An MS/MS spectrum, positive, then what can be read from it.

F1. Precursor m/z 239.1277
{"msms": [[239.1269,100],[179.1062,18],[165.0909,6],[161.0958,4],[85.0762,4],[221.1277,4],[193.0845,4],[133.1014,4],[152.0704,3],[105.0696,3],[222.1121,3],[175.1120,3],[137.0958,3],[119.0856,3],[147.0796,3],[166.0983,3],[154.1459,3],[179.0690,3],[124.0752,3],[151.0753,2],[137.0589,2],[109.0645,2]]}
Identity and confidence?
Composition C13H19O4+; not identified further. Estimated probability 0.99. tR 205 s.
Candidates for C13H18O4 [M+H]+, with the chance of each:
- 7-acetyl-3,3-dimethoxy-5-methylbicyclo[2.2.2]oct-5-en-2-one, COC1(OC)C(=O)C2C=C(C)C1CC2C(C)=O: 10%
- COC1(OC)C(=O)C2C=C(C)C1CC2(C)C=O: 8%
- 7-acetyl-3,3-dimethoxy-1-methylbicyclo[2.2.2]oct-5-en-2-one, COC1(OC)C(=O)C2(C)C=CC1CC2C(C)=O: 6%
- Marinopyrone A, COc1c(C)c(C=CC(C)CO)oc(=O)c1C: 5%
- 7-acetyl-3,3-dimethoxy-6-methylbicyclo[2.2.2]oct-5-en-2-one, COC1(OC)C(=O)C2C(C)=CC1CC2C(C)=O: 4%
- not listed: 67%
Assigned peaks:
- 105.0696 C8H9+
- 109.0645 C7H9O+
- 119.0856 C9H11+
- 133.1014 C10H13+
- 137.0589 C8H9O2+
- 137.0958 C9H13O+
- 147.0796 C10H11O+
- 151.0753 C9H11O2+
- 161.0958 C11H13O+
- 165.0909 C10H13O2+
- 166.0983 C10H14O2+•
- 175.1120 C12H15O+
- 179.1062 C11H15O2+
- 239.1269 C13H19O4+ precursor

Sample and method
Source given for the study: environmental samples
MS platform: Q Exactive
Study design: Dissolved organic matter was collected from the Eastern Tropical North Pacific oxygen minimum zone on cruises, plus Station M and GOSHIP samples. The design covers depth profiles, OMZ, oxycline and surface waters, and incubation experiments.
Extract: solid phase extraction (PPL), methanol
Method: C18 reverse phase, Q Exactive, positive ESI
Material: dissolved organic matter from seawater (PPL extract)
Title: Lab ETNP 2017 and 2018
Tags: DOM, marine metabolomes
Repository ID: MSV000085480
